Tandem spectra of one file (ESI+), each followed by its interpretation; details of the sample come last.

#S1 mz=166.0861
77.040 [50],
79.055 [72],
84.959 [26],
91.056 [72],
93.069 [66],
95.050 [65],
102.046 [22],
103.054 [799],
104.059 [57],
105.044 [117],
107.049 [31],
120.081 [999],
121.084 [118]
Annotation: Neutral formula C9H11NO2 ([M+H]+); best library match Phenylalanine, SMILES NC(Cc1ccccc1)C(=O)O. (Organic acids and derivatives / Carboxylic acids and derivatives). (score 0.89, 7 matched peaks). It comes off at 0.5 min.
Annotated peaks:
m/z 93.069 C7H9+ (loss of C2H3NO2)
m/z 95.050 C6H7O+ (loss of C3H5NO)
m/z 103.054 C8H7+ (loss of CH5NO2)
m/z 120.081 C8H10N+ phenylalanine immonium

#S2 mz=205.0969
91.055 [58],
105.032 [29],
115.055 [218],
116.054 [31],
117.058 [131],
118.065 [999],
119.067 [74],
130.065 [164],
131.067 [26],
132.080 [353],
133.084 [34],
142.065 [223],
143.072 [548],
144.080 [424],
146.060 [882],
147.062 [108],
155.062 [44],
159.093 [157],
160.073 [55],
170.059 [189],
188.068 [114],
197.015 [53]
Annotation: Neutral formula C11H12N2O2 ([M+H]+); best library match Tryptophan, SMILES NC(Cc1c[nH]c2ccccc12)C(=O)O. No standard was run, so an isomer is possible. Compound class: Indoles and derivatives. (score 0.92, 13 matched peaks). It comes off at 0.9 min.
Annotated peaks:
m/z 115.055 C9H7+ (loss of C2H6N2O2)
m/z 118.065 C8H8N+ (loss of C3H5NO2)
m/z 130.065 C9H8N+ indolylmethyl (quinolinium)
m/z 132.080 C9H10N+ (loss of C2H3NO2)
m/z 142.065 C10H8N+ (loss of CH5NO2)
m/z 143.072 C10H9N+•
m/z 144.080 C10H10N+ (loss of CH3NO2)
m/z 146.060 C9H8NO+ (loss of C2H5NO)
m/z 170.059 C11H8NO+ (loss of H2O + NH3)

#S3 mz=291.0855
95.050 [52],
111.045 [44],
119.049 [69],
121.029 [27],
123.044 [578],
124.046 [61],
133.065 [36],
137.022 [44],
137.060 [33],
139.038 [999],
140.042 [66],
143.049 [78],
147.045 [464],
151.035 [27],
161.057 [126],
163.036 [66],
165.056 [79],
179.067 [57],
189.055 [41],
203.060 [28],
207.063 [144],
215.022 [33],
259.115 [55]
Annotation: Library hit: epicatechin; C15H14O6; [M+H]+; Oc1cc(O)c2c(c1)OC(c1ccc(O)c(O)c1)C(O)C2. Alternative with the same formula: 3`,4,4`,5,7-Pentahydroxyflavan (Oc1cc(O)c2c(c1)OC(c1ccc(O)c(O)c1)CC2O). Class: Flavonoids. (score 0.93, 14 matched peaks). It comes off at 1.4 min.
Annotated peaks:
m/z 119.049 C8H7O+
m/z 123.044 C7H7O2+
m/z 139.038 C7H7O3+
m/z 143.049 C10H7O+
m/z 147.045 C9H7O2+
m/z 189.055 C11H9O3+

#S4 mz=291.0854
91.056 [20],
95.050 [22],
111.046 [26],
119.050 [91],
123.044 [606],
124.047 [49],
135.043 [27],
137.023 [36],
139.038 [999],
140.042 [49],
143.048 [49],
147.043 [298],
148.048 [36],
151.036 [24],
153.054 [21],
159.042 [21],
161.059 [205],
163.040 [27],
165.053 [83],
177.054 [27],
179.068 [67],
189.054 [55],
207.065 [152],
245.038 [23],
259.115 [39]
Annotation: [M+H]+ of epicatechin (C15H14O6); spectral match. Oc1cc(O)c2c(c1)OC(c1ccc(O)c(O)c1)C(O)C2 Could also be 3`,4,4`,5,7-Pentahydroxyflavan (Oc1cc(O)c2c(c1)OC(c1ccc(O)c(O)c1)CC2O). Class: Phenylpropanoids and polyketides > Flavonoids. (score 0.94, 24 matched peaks). It comes off at 1.5 min.
Annotated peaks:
m/z 123.044 C7H7O2+
m/z 135.043 C8H7O2+
m/z 137.023 C7H5O3+
m/z 139.038 C7H7O3+
m/z 143.048 C10H7O+
m/z 147.043 C9H7O2+
m/z 153.054 C8H9O3+
m/z 161.059 C10H9O2+
m/z 177.054 C10H9O3+
m/z 189.054 C11H9O3+
m/z 207.065 C11H11O4+ (loss of C4H4O2)

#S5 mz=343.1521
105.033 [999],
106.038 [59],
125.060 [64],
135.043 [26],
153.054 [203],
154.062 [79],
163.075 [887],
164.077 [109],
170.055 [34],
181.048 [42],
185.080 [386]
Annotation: Composition C20H23O5+; not identified further. It comes off at 2.2 min.
Annotated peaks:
m/z 105.033 C7H5O+
m/z 125.060 C7H9O2+
m/z 153.054 C8H9O3+
m/z 163.075 C10H11O2+
m/z 181.048 C9H9O4+
m/z 185.080 C9H13O4+

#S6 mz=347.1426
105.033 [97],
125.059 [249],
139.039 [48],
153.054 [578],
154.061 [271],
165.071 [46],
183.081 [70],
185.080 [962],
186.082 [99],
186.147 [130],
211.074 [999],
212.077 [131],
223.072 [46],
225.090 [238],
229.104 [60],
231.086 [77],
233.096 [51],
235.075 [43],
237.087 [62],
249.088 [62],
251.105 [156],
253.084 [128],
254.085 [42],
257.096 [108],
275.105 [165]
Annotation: Unknown. It comes off at 2.6 min.

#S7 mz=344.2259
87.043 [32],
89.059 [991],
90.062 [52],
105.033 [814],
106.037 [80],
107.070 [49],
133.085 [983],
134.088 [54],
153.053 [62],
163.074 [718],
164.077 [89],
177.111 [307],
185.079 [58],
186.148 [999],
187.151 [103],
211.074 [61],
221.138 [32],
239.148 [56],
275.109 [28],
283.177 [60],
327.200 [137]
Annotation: Composition C14H34NO8+; not identified further. Class: Organooxygen compounds. It comes off at 2.6 min.
Annotated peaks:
m/z 89.059 C4H9O2+
m/z 105.033 C7H5O+
m/z 107.070 C4H11O3+
m/z 133.085 C6H13O3+
m/z 163.074 C10H11O2+
m/z 177.111 C8H17O4+
m/z 185.079 C9H13O4+
m/z 186.148 C10H20NO2+
m/z 239.148 C10H23O6+
m/z 327.200 C14H31O8+ (loss of NH3)

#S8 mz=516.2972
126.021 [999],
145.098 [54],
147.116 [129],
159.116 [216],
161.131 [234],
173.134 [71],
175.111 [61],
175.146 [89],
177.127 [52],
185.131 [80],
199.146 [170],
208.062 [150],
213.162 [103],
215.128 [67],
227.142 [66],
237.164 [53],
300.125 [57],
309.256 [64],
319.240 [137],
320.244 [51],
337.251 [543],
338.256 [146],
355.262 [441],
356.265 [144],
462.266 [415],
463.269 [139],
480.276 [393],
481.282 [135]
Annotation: Likely formula C26H45NO7S ([M+H]+, ion C26H46NO7S+). Class: Steroids and steroid derivatives. It comes off at 4.3 min.
Chance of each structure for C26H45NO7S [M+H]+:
taurohyocholic acid, CC(CCC(=O)NCCS(=O)(=O)O)C1CCC2C3C(O)C(O)C4CC(O)CCC4(C)C3CCC12C (30%)
CC(CCC(=O)NCCS(=O)(=O)O)C1CCC2C3(O)CCC4CC(O)CCC4(C)C3CC(O)C12C (5%)
CC(CCC(=O)NCCS(=O)(=O)O)C1CCC2C3CC(O)C4CC(O)CCC4(C)C3CC(O)C12C (3%)
something else (62%)
Annotated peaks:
m/z 126.021 C2H8NO3S+
m/z 147.116 C11H15+
m/z 159.116 C12H15+
m/z 175.111 C12H15O+
m/z 177.127 C12H17O+
m/z 185.131 C14H17+
m/z 208.062 C7H14NO4S+
m/z 213.162 C16H21+
m/z 215.128 C11H19O4+
m/z 227.142 C16H19O+
m/z 237.164 C18H21+
m/z 300.125 C14H22NO4S+
m/z 309.256 C23H33+
m/z 319.240 C24H31+
m/z 337.251 C24H33O+
m/z 355.262 C24H35O2+
m/z 462.266 C26H40NO4S+ (loss of 3 H2O)
m/z 480.276 C26H42NO5S+ (loss of 2 H2O)

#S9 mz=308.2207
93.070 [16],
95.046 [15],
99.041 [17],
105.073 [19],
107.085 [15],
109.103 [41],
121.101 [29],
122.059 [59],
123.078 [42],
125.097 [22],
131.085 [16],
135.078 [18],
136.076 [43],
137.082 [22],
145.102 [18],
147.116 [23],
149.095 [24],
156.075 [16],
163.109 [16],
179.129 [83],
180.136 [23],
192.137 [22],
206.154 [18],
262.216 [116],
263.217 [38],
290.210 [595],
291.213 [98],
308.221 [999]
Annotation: Likely formula C18H29NO3 ([M+H]+, ion C18H30NO3+). It comes off at 4.3 min.
Annotated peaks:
m/z 121.101 C9H13+
m/z 122.059 C7H8NO+
m/z 136.076 C8H10NO+
m/z 149.095 C10H13O+
m/z 179.129 C11H17NO+•
m/z 262.216 C17H28NO+ (loss of CH2O2)
m/z 290.210 C18H28NO2+ (loss of H2O)
m/z 308.221 C18H30NO3+ (precursor)

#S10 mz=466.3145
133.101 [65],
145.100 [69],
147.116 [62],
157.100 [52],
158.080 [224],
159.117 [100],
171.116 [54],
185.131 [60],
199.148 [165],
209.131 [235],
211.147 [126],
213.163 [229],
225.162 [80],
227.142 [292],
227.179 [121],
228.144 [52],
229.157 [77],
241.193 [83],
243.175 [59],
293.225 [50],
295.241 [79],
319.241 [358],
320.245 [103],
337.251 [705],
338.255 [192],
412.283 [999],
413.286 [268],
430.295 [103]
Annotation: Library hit: glycocholic acid; C26H43NO6; [M+H]+; CC(CCC(=O)NCC(=O)O)C1CCC2C3C(O)CC4CC(O)CCC4(C)C3CC(O)C12C. Could also be glycohyocholic acid (CC(CCC(=O)NCC(=O)O)C1CCC2C3C(O)C(O)C4CC(O)CCC4(C)C3CCC12C). (Lipids and lipid-like molecules / Steroids and steroid derivatives). It comes off at 4.8 min.
Annotated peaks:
m/z 133.101 C10H13+
m/z 145.100 C11H13+
m/z 147.116 C11H15+
m/z 158.080 C7H12NO3+
m/z 159.117 C12H15+
m/z 171.116 C13H15+
m/z 185.131 C14H17+
m/z 199.148 C15H19+
m/z 209.131 C16H17+
m/z 211.147 C16H19+
m/z 213.163 C16H21+
m/z 225.162 C17H21+
m/z 227.142 C16H19O+
m/z 227.179 C17H23+
m/z 241.193 C18H25+
m/z 243.175 C17H23O+
m/z 319.241 C24H31+
m/z 337.251 C24H33O+
m/z 412.283 C26H38NO3+ (loss of 3 H2O)
m/z 430.295 C26H40NO4+ (loss of 2 H2O)

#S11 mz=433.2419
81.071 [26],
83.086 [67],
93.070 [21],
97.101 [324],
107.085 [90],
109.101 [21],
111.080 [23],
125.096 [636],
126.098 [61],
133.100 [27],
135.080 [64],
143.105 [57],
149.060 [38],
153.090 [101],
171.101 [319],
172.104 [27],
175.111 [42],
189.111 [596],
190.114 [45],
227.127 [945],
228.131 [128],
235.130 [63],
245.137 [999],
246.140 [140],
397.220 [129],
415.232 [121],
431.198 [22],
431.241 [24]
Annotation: Tentative composition C21H37O9+. It comes off at 4.8 min.
Annotated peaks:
m/z 83.086 C6H11+
m/z 97.101 C7H13+
m/z 107.085 C8H11+
m/z 125.096 C8H13O+
m/z 135.080 C9H11O+
m/z 153.090 C9H13O2+
m/z 171.101 C9H15O3+
m/z 175.111 C12H15O+
m/z 189.111 C9H17O4+
m/z 227.127 C12H19O4+
m/z 245.137 C12H21O5+
m/z 397.220 C21H33O7+ (loss of 2 H2O)
m/z 415.232 C21H35O8+ (loss of H2O)

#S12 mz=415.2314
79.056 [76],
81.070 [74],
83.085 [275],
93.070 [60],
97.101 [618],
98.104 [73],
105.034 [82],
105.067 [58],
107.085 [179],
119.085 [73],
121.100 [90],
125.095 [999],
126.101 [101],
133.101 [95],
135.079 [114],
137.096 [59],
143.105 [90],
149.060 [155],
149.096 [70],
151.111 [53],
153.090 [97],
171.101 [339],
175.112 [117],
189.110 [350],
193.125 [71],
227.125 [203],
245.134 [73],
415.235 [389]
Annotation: Composition C21H35O8+; not identified further. It comes off at 4.8 min.
Annotated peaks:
m/z 81.070 C6H9+
m/z 83.085 C6H11+
m/z 93.070 C7H9+
m/z 97.101 C7H13+
m/z 105.034 C7H5O+
m/z 107.085 C8H11+
m/z 119.085 C9H11+
m/z 125.095 C8H13O+
m/z 133.101 C10H13+
m/z 137.096 C9H13O+
m/z 149.060 C9H9O2+
m/z 149.096 C10H13O+
m/z 151.111 C10H15O+
m/z 153.090 C9H13O2+
m/z 171.101 C9H15O3+
m/z 175.112 C12H15O+
m/z 415.235 C21H35O8+ (precursor)

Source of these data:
Source: Homo sapiens
Acquired on: maXis
Preparation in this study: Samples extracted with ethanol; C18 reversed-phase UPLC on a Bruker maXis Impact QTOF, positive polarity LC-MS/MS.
Method: C18 RP-UPLC maXis Impact positive mode
Clinical group: healthy late preterm infant
Material: feces
Repository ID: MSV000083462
